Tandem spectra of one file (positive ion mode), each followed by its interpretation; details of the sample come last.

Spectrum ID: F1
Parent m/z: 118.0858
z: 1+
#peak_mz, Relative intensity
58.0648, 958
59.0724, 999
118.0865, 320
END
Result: Composition C5H12NO2+; not identified further. tR 1.4 min.
Peaks: 58.0648 = C3H8N+ (loss of C2H4O2) | 118.0865 = C5H12NO2+ precursor

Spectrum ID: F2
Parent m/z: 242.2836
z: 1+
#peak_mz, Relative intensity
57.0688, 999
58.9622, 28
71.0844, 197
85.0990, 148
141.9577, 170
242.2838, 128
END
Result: Composition C16H36N+; not identified further. Likely class: Organonitrogen compounds. tR 2.6 min.
Peaks: 57.0688 = C4H9+ (loss of C12H27N) | 71.0844 = C5H11+ (loss of C11H25N) | 242.2838 = C16H36N+ precursor

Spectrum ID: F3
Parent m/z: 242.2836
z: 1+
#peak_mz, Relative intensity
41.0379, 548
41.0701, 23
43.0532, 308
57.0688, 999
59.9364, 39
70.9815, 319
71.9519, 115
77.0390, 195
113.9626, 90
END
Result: Composition C16H36N+; not identified further. Likely class: Organonitrogen compounds. tR 2.1 min.
Peaks: 41.0379 = C3H5+ | 43.0532 = C3H7+ (loss of C13H29N) | 57.0688 = C4H9+ (loss of C12H27N)

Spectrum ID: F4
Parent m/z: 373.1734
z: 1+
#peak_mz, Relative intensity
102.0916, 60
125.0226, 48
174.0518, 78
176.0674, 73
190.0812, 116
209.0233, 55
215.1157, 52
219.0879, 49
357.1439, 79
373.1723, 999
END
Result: Unknown. tR 1.7 min.

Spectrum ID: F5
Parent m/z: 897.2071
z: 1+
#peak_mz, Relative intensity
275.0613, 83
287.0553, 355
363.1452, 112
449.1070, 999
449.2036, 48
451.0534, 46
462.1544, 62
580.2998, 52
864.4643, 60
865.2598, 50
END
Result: Not annotated. tR 1.5 min.

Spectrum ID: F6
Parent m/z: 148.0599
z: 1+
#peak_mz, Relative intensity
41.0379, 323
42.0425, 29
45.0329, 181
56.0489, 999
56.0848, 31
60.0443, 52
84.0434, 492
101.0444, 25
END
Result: Composition C5H10NO4+; not identified further. Likely class: Carboxylic acids and derivatives. tR 0.5 min.
Peaks: 41.0379 = C3H5+ (loss of C2H5NO4) | 45.0329 = C2H5O+ (loss of C3H5NO3) | 56.0489 = C3H6N+ (loss of C2H4O4) | 60.0443 = C2H6NO+ (loss of C3H4O3) | 84.0434 = C4H6NO+ (loss of CH2O2 + H2O)

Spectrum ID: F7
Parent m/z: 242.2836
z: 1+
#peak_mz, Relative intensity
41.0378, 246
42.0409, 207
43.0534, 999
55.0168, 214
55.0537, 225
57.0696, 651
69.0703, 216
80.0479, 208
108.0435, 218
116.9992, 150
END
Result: Composition C16H36N+; not identified further. tR 2.0 min.
Peaks: 41.0378 = C3H5+ | 43.0534 = C3H7+ (loss of C13H29N) | 55.0537 = C4H7+ (loss of C12H29N) | 57.0696 = C4H9+ (loss of C12H27N) | 69.0703 = C5H9+ (loss of C11H27N)

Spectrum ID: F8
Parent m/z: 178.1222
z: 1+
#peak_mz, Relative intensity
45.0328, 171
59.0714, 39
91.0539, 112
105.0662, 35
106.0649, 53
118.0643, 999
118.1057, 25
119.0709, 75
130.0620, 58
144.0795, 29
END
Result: Composition C11H16NO+; not identified further. tR 0.6 min.
Peaks: 45.0328 = C2H5O+ (loss of C9H11N) | 91.0539 = C7H7+ (loss of C4H9NO) | 106.0649 = C7H8N+ (loss of C4H8O) | 118.0643 = C8H8N+ (loss of C3H8O)

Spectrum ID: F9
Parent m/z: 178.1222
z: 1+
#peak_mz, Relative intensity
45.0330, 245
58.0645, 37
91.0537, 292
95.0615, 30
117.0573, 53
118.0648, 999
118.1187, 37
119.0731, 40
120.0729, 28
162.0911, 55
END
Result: Composition C11H16NO+; not identified further. tR 0.6 min.
Peaks: 45.0330 = C2H5O+ (loss of C9H11N) | 91.0537 = C7H7+ (loss of C4H9NO) | 118.0648 = C8H8N+ (loss of C3H8O) | 162.0911 = C10H12NO+ (loss of CH4)

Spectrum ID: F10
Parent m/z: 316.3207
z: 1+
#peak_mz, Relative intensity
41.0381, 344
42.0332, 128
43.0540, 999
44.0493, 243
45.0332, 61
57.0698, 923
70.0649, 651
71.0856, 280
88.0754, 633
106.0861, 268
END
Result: C19H42NO2+; most likely C19H41NO2 as [M+H]+. No structure assigned. Likely class: Organonitrogen compounds. tR 1.7 min.
Peaks: 41.0381 = C3H5+ | 42.0332 = C2H4N+ | 43.0540 = C3H7+ | 44.0493 = C2H6N+ | 45.0332 = C2H5O+ | 57.0698 = C4H9+ | 70.0649 = C4H8N+ | 71.0856 = C5H11+ | 88.0754 = C4H10NO+ | 106.0861 = C4H12NO2+
Possible structures for C19H41NO2 [M+H]+ (probability): 2-[2-hydroxyethyl(pentadecyl)amino]ethanol, CCCCCCCCCCCCCCCN(CCO)CCO, p=0.44 | 2-[2-hydroxyethyl(13-methyltetradecyl)amino]ethanol, CC(C)CCCCCCCCCCCCN(CCO)CCO, p=0.04 | not listed, p=0.52

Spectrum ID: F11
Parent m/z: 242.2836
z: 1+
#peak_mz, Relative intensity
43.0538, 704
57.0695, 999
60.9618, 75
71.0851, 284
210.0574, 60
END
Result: Composition C16H36N+; not identified further. tR 2.5 min.
Peaks: 43.0538 = C3H7+ (loss of C13H29N) | 57.0695 = C4H9+ (loss of C12H27N) | 71.0851 = C5H11+ (loss of C11H25N)

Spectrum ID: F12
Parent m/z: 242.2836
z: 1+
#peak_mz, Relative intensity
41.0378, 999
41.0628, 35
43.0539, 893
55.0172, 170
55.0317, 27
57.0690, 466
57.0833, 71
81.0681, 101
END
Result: Composition C16H36N+; not identified further. Likely class: Organonitrogen compounds. tR 1.9 min.
Peaks: 41.0378 = C3H5+ | 43.0539 = C3H7+ (loss of C13H29N) | 57.0690 = C4H9+ (loss of C12H27N)

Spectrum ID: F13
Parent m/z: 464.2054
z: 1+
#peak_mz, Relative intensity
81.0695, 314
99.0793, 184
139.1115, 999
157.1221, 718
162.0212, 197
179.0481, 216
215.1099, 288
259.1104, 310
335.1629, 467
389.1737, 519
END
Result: C19H34N3O8S+; most likely C19H33N3O8S as [M+H]+. No structure assigned. Likely class: Carboxylic acids and derivatives. tR 1.4 min.
Peaks: 81.0695 = C6H9+ | 99.0793 = C6H11O+ | 139.1115 = C9H15O+ | 157.1221 = C9H17O2+ | 162.0212 = C5H8NO3S+ | 215.1099 = C11H19O2S+ | 259.1104 = C11H19N2O3S+ | 335.1629 = C14H27N2O5S+ (loss of C5H7NO3) | 389.1737 = C17H29N2O6S+ (loss of C2H5NO2)

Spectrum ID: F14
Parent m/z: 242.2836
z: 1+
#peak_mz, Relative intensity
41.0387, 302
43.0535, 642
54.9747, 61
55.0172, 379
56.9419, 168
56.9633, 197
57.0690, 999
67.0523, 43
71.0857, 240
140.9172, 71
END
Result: Composition C16H36N+; not identified further. Likely class: Organonitrogen compounds. tR 2.1 min.
Peaks: 41.0387 = C3H5+ | 43.0535 = C3H7+ (loss of C13H29N) | 57.0690 = C4H9+ (loss of C12H27N) | 71.0857 = C5H11+ (loss of C11H25N)

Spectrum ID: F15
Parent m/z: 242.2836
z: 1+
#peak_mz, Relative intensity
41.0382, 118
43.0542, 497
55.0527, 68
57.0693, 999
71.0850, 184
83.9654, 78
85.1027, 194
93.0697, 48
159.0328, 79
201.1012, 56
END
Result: Composition C16H36N+; not identified further. tR 2.0 min.
Peaks: 41.0382 = C3H5+ | 43.0542 = C3H7+ (loss of C13H29N) | 57.0693 = C4H9+ (loss of C12H27N) | 71.0850 = C5H11+ (loss of C11H25N)

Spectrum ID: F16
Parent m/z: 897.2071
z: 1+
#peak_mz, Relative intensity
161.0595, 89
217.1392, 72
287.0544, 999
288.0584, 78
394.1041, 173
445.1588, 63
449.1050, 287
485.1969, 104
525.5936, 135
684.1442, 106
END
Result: Not annotated. tR 1.5 min.

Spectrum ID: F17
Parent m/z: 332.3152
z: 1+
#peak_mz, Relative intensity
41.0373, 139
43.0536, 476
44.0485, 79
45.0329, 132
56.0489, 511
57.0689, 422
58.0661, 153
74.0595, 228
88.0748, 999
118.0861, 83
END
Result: C19H42NO3+; most likely C19H41NO3 as [M+H]+. No structure assigned. Likely class: Organonitrogen compounds. tR 1.8 min.
Peaks: 43.0536 = C3H7+ | 44.0485 = C2H6N+ | 45.0329 = C2H5O+ | 56.0489 = C3H6N+ | 57.0689 = C4H9+ | 58.0661 = C3H8N+ | 74.0595 = C3H8NO+ | 88.0748 = C4H10NO+ | 118.0861 = C5H12NO2+
Possible structures for C19H41NO3 [M+H]+ (probability): CCCCCCCCCCCCCCC[N+]([O-])(CCO)CCO (in silico), p=0.16 | not listed, p=0.84

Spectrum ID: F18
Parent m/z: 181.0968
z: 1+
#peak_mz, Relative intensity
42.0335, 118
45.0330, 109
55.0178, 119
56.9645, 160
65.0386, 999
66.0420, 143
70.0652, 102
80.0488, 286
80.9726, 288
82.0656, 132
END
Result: Composition C9H13N2O2+; not identified further. tR 0.6 min.
Peaks: 42.0335 = C2H4N+ (loss of C7H9NO2) | 45.0330 = C2H5O+ (loss of C7H8N2O) | 55.0178 = C3H3O+ (loss of C6H10N2O) | 65.0386 = C5H5+ (loss of C4H8N2O2) | 70.0652 = C4H8N+ (loss of C5H5NO2) | 80.0488 = C5H6N+ (loss of C4H7NO2) | 82.0656 = C5H8N+ (loss of C4H5NO2)

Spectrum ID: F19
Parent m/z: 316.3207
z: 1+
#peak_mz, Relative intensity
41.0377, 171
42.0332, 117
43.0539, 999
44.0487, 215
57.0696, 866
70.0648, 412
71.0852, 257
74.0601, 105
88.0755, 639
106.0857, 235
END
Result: C19H42NO2+; most likely C19H41NO2 as [M+H]+. No structure assigned. Likely class: Organonitrogen compounds. tR 1.7 min.
Peaks: 41.0377 = C3H5+ | 42.0332 = C2H4N+ | 43.0539 = C3H7+ | 44.0487 = C2H6N+ | 57.0696 = C4H9+ | 70.0648 = C4H8N+ | 71.0852 = C5H11+ | 74.0601 = C3H8NO+ | 88.0755 = C4H10NO+ | 106.0857 = C4H12NO2+
Possible structures for C19H41NO2 [M+H]+ (probability): 2-[2-hydroxyethyl(pentadecyl)amino]ethanol, CCCCCCCCCCCCCCCN(CCO)CCO, p=0.44 | 2-[2-hydroxyethyl(13-methyltetradecyl)amino]ethanol, CC(C)CCCCCCCCCCCCN(CCO)CCO, p=0.04 | not listed, p=0.52

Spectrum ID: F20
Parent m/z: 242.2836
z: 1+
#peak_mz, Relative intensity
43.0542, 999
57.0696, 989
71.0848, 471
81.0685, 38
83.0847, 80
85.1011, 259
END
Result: Composition C16H36N+; not identified further. Likely class: Organonitrogen compounds. tR 1.9 min.
Peaks: 43.0542 = C3H7+ (loss of C13H29N) | 57.0696 = C4H9+ (loss of C12H27N) | 71.0848 = C5H11+ (loss of C11H25N) | 83.0847 = C6H11+ (loss of C10H25N) | 85.1011 = C6H13+ (loss of C10H23N)

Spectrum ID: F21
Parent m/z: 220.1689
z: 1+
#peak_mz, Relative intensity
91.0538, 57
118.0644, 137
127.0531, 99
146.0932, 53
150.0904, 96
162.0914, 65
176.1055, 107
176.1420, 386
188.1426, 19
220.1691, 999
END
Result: C14H22NO+; most likely C14H21NO as [M+H]+. No structure assigned. tR 1.5 min.
Peaks: 91.0538 = C7H7+ (loss of C7H15NO) | 118.0644 = C8H8N+ (loss of C6H14O) | 150.0904 = C9H12NO+ (loss of C5H10) | 162.0914 = C10H12NO+ (loss of C4H10) | 176.1055 = C11H14NO+ (loss of C3H8) | 176.1420 = C12H18N+ (loss of C2H4O) | 188.1426 = C13H18N+ (loss of CH4O) | 220.1691 = C14H22NO+ precursor
Possible structures for C14H21NO [M+H]+ (probability): 4-(4-butylphenyl)morpholine, CCCCc1ccc(N2CCOCC2)cc1, p=0.14 | 4-[4-(2-methylpropyl)phenyl]morpholine, CC(C)Cc1ccc(N2CCOCC2)cc1, p=0.05 | 4-[3-(2-methylpropyl)phenyl]morpholine, CC(C)Cc1cccc(N2CCOCC2)c1, p=0.04 | not listed, p=0.77

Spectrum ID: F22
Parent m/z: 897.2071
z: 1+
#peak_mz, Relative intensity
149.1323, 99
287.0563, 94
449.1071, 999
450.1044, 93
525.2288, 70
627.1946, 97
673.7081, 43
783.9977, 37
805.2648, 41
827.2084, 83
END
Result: Unknown. tR 1.5 min.

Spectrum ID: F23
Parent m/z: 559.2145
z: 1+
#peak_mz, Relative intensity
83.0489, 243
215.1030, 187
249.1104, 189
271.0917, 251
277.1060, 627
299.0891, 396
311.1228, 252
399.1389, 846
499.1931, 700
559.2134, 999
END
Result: C27H36NaO11+; most likely C27H36O11 as [M+Na]+. No structure assigned. Likely class: Carboxylic acids and derivatives. tR 2.4 min.
Peaks: 83.0489 = C5H7O+ | 215.1030 = C12H16NaO2+ | 271.0917 = C14H16NaO4+ | 311.1228 = C17H20NaO4+ | 399.1389 = C20H24NaO7+ (loss of C7H12O4) | 499.1931 = C25H32NaO9+ (loss of C2H4O2) | 559.2134 = C27H36NaO11+ precursor

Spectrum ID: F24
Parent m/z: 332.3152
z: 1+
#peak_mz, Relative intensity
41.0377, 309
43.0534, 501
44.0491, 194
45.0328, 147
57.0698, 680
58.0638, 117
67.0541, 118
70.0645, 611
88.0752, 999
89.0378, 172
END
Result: Composition C19H42NO3+; not identified further. tR 1.6 min.
Peaks: 41.0377 = C3H5+ | 43.0534 = C3H7+ | 44.0491 = C2H6N+ | 45.0328 = C2H5O+ | 57.0698 = C4H9+ | 58.0638 = C3H8N+ | 67.0541 = C5H7+ | 70.0645 = C4H8N+ | 88.0752 = C4H10NO+
Possible structures (probability): tris(2-hydroxyethyl)-tridecylazanium, CCCCCCCCCCCCC[N+](CCO)(CCO)CCO as [M]+, p=0.30 | 2-[3-dodecoxypropyl(2-hydroxyethyl)amino]ethanol, CCCCCCCCCCCCOCCCN(CCO)CCO as [M+H]+, p=0.08 | not listed, p=0.62

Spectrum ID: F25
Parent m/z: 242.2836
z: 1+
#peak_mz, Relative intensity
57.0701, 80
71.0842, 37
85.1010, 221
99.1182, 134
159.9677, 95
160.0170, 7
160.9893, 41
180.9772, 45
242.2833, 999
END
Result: Composition C16H36N+; not identified further. tR 2.5 min.
Peaks: 57.0701 = C4H9+ (loss of C12H27N) | 71.0842 = C5H11+ (loss of C11H25N) | 85.1010 = C6H13+ (loss of C10H23N) | 242.2833 = C16H36N+ precursor

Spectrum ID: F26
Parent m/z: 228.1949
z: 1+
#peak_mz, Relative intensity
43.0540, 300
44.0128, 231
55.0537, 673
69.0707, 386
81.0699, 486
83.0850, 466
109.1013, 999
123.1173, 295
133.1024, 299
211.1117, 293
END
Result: C13H26NO2+; most likely C13H25NO2 as [M+H]+. No structure assigned. tR 1.9 min.
Peaks: 43.0540 = C3H7+ (loss of C10H19NO2) | 44.0128 = CH2NO+ (loss of C12H24O) | 55.0537 = C4H7+ (loss of C9H19NO2) | 69.0707 = C5H9+ (loss of C8H17NO2) | 81.0699 = C6H9+ (loss of C7H17NO2) | 83.0850 = C6H11+ (loss of C7H15NO2) | 109.1013 = C8H13+ (loss of C5H13NO2) | 123.1173 = C9H15+ (loss of C4H11NO2)

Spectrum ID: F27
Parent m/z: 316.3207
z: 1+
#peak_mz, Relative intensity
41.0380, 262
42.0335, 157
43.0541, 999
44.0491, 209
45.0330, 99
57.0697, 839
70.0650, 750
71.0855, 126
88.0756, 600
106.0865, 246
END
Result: C19H42NO2+; most likely C19H41NO2 as [M+H]+. No structure assigned. Likely class: Organonitrogen compounds. tR 1.8 min.
Peaks: 41.0380 = C3H5+ | 42.0335 = C2H4N+ | 43.0541 = C3H7+ | 44.0491 = C2H6N+ | 45.0330 = C2H5O+ | 57.0697 = C4H9+ | 70.0650 = C4H8N+ | 71.0855 = C5H11+ | 88.0756 = C4H10NO+ | 106.0865 = C4H12NO2+
Possible structures for C19H41NO2 [M+H]+ (probability): 2-[2-hydroxyethyl(pentadecyl)amino]ethanol, CCCCCCCCCCCCCCCN(CCO)CCO, p=0.44 | 2-[2-hydroxyethyl(13-methyltetradecyl)amino]ethanol, CC(C)CCCCCCCCCCCCN(CCO)CCO, p=0.04 | not listed, p=0.52

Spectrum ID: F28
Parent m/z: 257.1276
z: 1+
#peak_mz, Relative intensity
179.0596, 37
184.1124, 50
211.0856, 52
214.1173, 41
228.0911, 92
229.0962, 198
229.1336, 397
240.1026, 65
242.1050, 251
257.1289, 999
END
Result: Composition C15H17N2O2+; not identified further. tR 1.7 min.
Peaks: 179.0596 = C12H7N2+ (loss of C3H10O2) | 184.1124 = C13H14N+ (loss of C2H3NO2) | 211.0856 = C13H11N2O+ (loss of C2H6O) | 229.0962 = C13H13N2O2+ (loss of C2H4) | 229.1336 = C14H17N2O+ (loss of CO) | 240.1026 = C15H14NO2+ (loss of NH3) | 242.1050 = C14H14N2O2+• | 257.1289 = C15H17N2O2+ precursor

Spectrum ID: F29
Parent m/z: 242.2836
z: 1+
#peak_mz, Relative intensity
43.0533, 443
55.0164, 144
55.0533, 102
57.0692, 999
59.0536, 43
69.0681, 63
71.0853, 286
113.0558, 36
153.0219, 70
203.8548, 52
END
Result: Composition C16H36N+; not identified further. Likely class: Organonitrogen compounds. tR 2.1 min.
Peaks: 43.0533 = C3H7+ (loss of C13H29N) | 55.0533 = C4H7+ (loss of C12H29N) | 57.0692 = C4H9+ (loss of C12H27N) | 71.0853 = C5H11+ (loss of C11H25N)

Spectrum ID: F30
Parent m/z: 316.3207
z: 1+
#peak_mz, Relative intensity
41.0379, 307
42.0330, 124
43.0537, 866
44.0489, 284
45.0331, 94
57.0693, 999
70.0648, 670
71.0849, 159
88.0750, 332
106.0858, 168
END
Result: C19H42NO2+; most likely C19H41NO2 as [M+H]+. No structure assigned. Likely class: Organonitrogen compounds. tR 1.8 min.
Peaks: 41.0379 = C3H5+ | 42.0330 = C2H4N+ | 43.0537 = C3H7+ | 44.0489 = C2H6N+ | 45.0331 = C2H5O+ | 57.0693 = C4H9+ | 70.0648 = C4H8N+ | 71.0849 = C5H11+ | 88.0750 = C4H10NO+ | 106.0858 = C4H12NO2+
Possible structures for C19H41NO2 [M+H]+ (probability): 2-[2-hydroxyethyl(pentadecyl)amino]ethanol, CCCCCCCCCCCCCCCN(CCO)CCO, p=0.44 | 2-[2-hydroxyethyl(13-methyltetradecyl)amino]ethanol, CC(C)CCCCCCCCCCCCN(CCO)CCO, p=0.04 | not listed, p=0.52

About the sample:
Species: Thapsia garganica
Preparation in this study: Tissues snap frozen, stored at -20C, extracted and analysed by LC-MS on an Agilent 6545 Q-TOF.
Data set: Thapsia Chemical Defense
MassIVE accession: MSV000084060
